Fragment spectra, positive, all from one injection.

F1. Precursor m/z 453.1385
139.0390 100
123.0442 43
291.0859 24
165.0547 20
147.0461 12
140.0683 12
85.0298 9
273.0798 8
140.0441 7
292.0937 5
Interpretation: Likely formula C21H24O11 ([M+H]+, ion C21H25O11+). Class: Flavonoids. Retention 91 s.
Peak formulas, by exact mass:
  291.0859: C15H15O6+
  165.0547: C9H9O3+
  139.0390: C7H7O3+
  123.0442: C7H7O2+
Structure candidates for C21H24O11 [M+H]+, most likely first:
  Catechin 7-O-glucopyranoside, OCC1OC(Oc2cc(O)c3c(c2)OC(c2ccc(O)c(O)c2)C(O)C3)C(O)C(O)C1O (0.50)
  Catechin-5-O-glucoside, OCC1OC(Oc2cc(O)cc3c2CC(O)C(c2ccc(O)c(O)c2)O3)C(O)C(O)C1O (0.17)
  Catechin 4'-O-glucopyranoside, OCC1OC(Oc2ccc(C3Oc4cc(O)cc(O)c4CC3O)cc2O)C(O)C(O)C1O (0.07)
  Catechin 3'-glucoside, OCC1OC(Oc2cc(C3Oc4cc(O)cc(O)c4CC3O)ccc2O)C(O)C(O)C1O (0.05)
  none of these (0.21)

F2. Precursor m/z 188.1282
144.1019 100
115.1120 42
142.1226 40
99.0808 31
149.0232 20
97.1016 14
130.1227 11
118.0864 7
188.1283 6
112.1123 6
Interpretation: Likely formula C9H17NO3 ([M+H]+, ion C9H18NO3+). Retention 100 s.
Peak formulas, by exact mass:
  188.1283: precursor
  144.1019: C7H14NO2+ (loss of C2H4O)
  142.1226: C8H16NO+ (loss of CH2O2)
  130.1227: C7H16NO+ (loss of C2H2O2)
  118.0864: C5H12NO2+ (loss of C4H6O)
  115.1120: C7H15O+ (loss of C2H3NO2)
  112.1123: C7H14N+ (loss of C2H4O3)
  99.0808: C6H11O+ (loss of C3H7NO2)
  97.1016: C7H13+ (loss of C2H5NO3)

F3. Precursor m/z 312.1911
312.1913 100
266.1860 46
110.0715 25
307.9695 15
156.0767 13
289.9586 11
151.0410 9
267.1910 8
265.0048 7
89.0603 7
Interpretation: Likely formula C15H25N3O4 ([M+H]+, ion C15H26N3O4+). Class: Carboxylic acids and derivatives. Retention 70 s.
Peak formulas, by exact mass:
  312.1913: precursor
  266.1860: C14H24N3O2+ (loss of CH2O2)
  156.0767: C6H10N3O2+
  110.0715: C5H8N3+

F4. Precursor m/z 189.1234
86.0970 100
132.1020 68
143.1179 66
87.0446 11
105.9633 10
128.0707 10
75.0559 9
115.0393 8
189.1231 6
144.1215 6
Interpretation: C8H16N2O3, seen as [M+H]+. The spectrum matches Gly-Leu, CC(C)CC(NC(=O)CN)C(=O)O (MSI level 2). No standard was run, so an isomer is possible. Compound class: Organic acids and derivatives / Carboxylic acids and derivatives. Retention 39 s.
Peak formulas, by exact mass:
  189.1231: precursor
  143.1179: C7H15N2O+ (loss of CH2O2)
  132.1020: C6H14NO2+ (loss of C2H3NO)
  115.0393: C5H7O3+ (loss of C3H10N2)
  87.0446: C4H7O2+
  86.0970: C5H12N+
  75.0559: C2H7N2O+

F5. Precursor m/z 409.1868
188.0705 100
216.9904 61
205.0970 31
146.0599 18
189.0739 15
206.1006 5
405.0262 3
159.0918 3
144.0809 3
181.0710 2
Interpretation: Composition C22H25N4O4+; not identified further. Class: Indoles and derivatives. Retention 65 s.
Peak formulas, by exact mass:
  205.0970: C11H13N2O2+
  188.0705: C11H10NO2+
  146.0599: C9H8NO+
Structure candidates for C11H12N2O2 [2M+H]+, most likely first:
  Tryptophan, NC(Cc1c[nH]c2ccccc12)C(=O)O (0.30)
  none of these (0.70)

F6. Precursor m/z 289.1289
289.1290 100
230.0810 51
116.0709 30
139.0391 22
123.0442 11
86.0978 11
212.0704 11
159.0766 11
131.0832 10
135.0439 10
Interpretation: Composition C14H17N4O3+; not identified further. Retention 49 s.
Peak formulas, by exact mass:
  289.1290: precursor
  230.0810: C13H12NO3+ (loss of CH5N3)
  212.0704: C13H10NO2+ (loss of CH7N3O)
  159.0766: C6H11N2O3+
  139.0391: C7H7O3+
  135.0439: C8H7O2+
  123.0442: C7H7O2+
  116.0709: C5H10NO2+

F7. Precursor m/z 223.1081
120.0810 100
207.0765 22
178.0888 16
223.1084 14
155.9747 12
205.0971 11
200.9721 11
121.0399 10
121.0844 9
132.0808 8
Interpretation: Composition C11H15N2O3+; not identified further. Possibly formed in the source. Retention 37 s.
Peak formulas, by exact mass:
  223.1084: precursor
  207.0765: C10H11N2O3+ (loss of CH4)
  205.0971: C11H13N2O2+ (loss of H2O)
  132.0808: C9H10N+ (loss of C2H5NO3)
  121.0399: C6H5N2O+
  120.0810: C8H10N+

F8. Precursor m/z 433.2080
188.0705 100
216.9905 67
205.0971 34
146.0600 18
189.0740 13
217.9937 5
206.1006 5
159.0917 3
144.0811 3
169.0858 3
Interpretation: Likely formula C21H28N4O6 ([M+H]+, ion C21H29N4O6+). Retention 58 s.
Peak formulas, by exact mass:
  205.0971: C11H13N2O2+
  188.0705: C11H10NO2+
  146.0600: C9H8NO+

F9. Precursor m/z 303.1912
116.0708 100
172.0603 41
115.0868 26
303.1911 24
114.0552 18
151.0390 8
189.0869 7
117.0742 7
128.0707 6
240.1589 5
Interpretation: Likely formula C14H26N2O5 ([M+H]+, ion C14H27N2O5+). Class: Carboxylic acids and derivatives. Retention 68 s.
Peak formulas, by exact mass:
  303.1911: precursor
  240.1589: C13H22NO3+ (loss of CH5NO2)
  189.0869: C7H13N2O4+
  172.0603: C7H10NO4+
  151.0390: C8H7O3+
  128.0707: C6H10NO2+
  116.0708: C5H10NO2+
  115.0868: C5H11N2O+
  114.0552: C5H8NO2+
Structure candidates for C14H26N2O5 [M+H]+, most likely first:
  9-[[(1S)-4-amino-1-carboxybutyl]amino]-9-oxononanoic acid, NCCCC(NC(=O)CCCCCCCC(=O)O)C(=O)O (0.29)
  none of these (0.71)

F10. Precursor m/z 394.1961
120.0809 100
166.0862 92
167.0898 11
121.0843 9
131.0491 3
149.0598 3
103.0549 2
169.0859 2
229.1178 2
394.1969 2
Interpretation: Likely formula C19H27N3O6 ([M+H]+, ion C19H28N3O6+). Retention 37 s.
Peak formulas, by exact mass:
  394.1969: precursor
  166.0862: C9H12NO2+
  120.0809: C8H10N+

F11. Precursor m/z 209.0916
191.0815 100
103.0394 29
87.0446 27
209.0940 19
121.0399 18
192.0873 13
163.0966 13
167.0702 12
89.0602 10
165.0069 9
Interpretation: Composition C10H13N2O3+; not identified further. Retention 39 s.
Peak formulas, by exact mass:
  209.0940: precursor
  191.0815: C10H11N2O2+ (loss of H2O)
  167.0702: C9H11O3+ (loss of CH2N2)
  121.0399: C6H5N2O+ (loss of C4H8O2)
  103.0394: C4H7O3+
  89.0602: C4H9O2+
  87.0446: C4H7O2+
Structure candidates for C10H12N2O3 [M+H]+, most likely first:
  2-(butanoylamino)pyridine-3-carboxylic acid, CCCC(=O)Nc1ncccc1C(=O)O (0.04)
  Kynurenine, Nc1ccccc1C(=O)CC(N)C(=O)O (0.04)
  O=C(C=Cc1c[nH]cn1)OCC=CCO (in silico) (0.03)
  none of these (0.89)

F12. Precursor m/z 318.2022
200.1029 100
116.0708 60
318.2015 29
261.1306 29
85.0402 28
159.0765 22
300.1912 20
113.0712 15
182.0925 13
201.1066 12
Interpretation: Ion formula probably C14H28N3O5+. Retention 102 s.
Peak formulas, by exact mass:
  318.2015: precursor
  300.1912: C14H26N3O4+ (loss of H2O)
  200.1029: C8H14N3O3+
  159.0765: C6H11N2O3+
  116.0708: C5H10NO2+
  113.0712: C5H9N2O+
  85.0402: C3H5N2O+

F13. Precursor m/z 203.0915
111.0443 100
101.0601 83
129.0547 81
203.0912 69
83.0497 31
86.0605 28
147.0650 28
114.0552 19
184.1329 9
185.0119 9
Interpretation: Composition C9H15O5+; not identified further. Retention 51 s.
Peak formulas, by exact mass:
  203.0912: precursor
  147.0650: C6H11O4+ (loss of C3H4O)
  129.0547: C6H9O3+ (loss of C3H6O2)
  111.0443: C6H7O2+ (loss of C3H8O3)
  101.0601: C5H9O2+
  83.0497: C5H7O+
Structure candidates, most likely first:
  6-(2,3-dihydroxypropoxy)-6-oxohexanoic acid, O=C(O)CCCCC(=O)OCC(O)CO as [M+H-H2O]+ (0.09)
  6-(oxiran-2-ylmethoxy)-6-oxohexanoic acid, O=C(O)CCCCC(=O)OCC1CO1 as [M+H]+ (0.03)
  O=C1CCCCC(=O)OCC(O)CO1 as [M+H]+ (in silico) (0.03)
  none of these (0.85)

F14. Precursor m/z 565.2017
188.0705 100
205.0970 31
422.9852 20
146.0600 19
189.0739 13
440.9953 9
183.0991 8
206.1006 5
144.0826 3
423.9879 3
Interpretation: Not annotated. Retention 61 s.

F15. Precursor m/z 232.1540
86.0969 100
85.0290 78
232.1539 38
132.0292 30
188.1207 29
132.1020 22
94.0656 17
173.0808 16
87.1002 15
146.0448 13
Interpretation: [M+H]+ of CAR 4:0, C11H21NO4 (rule-based lipid annotation). Retention 46 s.
Peak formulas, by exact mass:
  232.1539: precursor
  173.0808: C8H13O4+ (loss of C3H9N)
  146.0448: C5H8NO4+ (loss of C6H14)
  132.1020: C6H14NO2+
  132.0292: C4H6NO4+
  94.0656: C6H8N+
  86.0969: C5H12N+
  85.0290: C4H5O2+

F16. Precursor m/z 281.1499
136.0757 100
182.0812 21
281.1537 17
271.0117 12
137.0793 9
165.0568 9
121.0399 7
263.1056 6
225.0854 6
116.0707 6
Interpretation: Likely formula C14H20N2O4 ([M+H]+, ion C14H21N2O4+). Class: Carboxylic acids and derivatives. Retention 43 s.
Peak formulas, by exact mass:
  182.0812: C9H12NO3+ (loss of C5H9NO)
  136.0757: C8H10NO+
  121.0399: C6H5N2O+
  116.0707: C5H10NO2+

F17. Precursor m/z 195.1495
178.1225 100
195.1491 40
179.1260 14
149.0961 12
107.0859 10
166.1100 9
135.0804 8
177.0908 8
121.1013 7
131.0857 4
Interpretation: Composition C11H19N2O+; not identified further. Retention 85 s.
Peak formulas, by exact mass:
  195.1491: precursor
  178.1225: C11H16NO+ (loss of NH3)
  149.0961: C10H13O+ (loss of CH6N2)
  135.0804: C9H11O+ (loss of C2H8N2)
  131.0857: C10H11+ (loss of CH8N2O)
  121.1013: C9H13+ (loss of C2H6N2O)
  107.0859: C8H11+ (loss of C3H8N2O)

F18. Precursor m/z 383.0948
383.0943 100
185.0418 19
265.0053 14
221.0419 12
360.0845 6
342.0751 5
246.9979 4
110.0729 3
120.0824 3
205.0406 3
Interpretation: Unknown. Retention 64 s.

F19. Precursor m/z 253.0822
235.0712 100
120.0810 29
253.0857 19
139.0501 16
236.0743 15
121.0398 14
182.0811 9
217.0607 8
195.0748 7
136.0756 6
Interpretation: Likely formula C11H12N2O5 ([M+H]+, ion C11H13N2O5+). Class: Pyridines and derivatives. Retention 33 s.
Peak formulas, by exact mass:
  235.0712: C11H11N2O4+ (loss of H2O)
  217.0607: C11H9N2O3+ (loss of 2 H2O)
  182.0811: C9H12NO3+ (loss of C2HNO2)
  139.0501: C6H7N2O2+
  136.0756: C8H10NO+
  121.0398: C6H5N2O+
  120.0810: C8H10N+
Structure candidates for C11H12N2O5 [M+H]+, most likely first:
  O=C(O)CCCC(=O)Nc1ncccc1C(=O)O (in silico) (0.15)
  none of these (0.85)

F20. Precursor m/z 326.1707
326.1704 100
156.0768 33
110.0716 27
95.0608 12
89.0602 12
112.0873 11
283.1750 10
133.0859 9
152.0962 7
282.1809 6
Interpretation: Likely formula C15H23N3O5 ([M+H]+, ion C15H24N3O5+). Retention 81 s.
Peak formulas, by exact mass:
  326.1704: precursor
  282.1809: C14H24N3O3+ (loss of CO2)
  156.0768: C6H10N3O2+
  133.0859: C6H13O3+
  112.0873: C5H10N3+
  110.0716: C5H8N3+
  95.0608: C5H7N2+
  89.0602: C4H9O2+
Structure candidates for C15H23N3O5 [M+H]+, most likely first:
  O=C(O)CCCCCCCC(=O)NC(Cc1cnc[nH]1)C(=O)O (in silico) (0.15)
  none of these (0.85)

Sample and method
Organism: Homo sapiens
Mass spectrometer: Q Exactive
Preparation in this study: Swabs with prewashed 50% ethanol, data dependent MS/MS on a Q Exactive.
Extract: 50% ethanol swab
Material: skin or object surface swab
Dataset: MS Group 4 Person 4.1 through 4.4
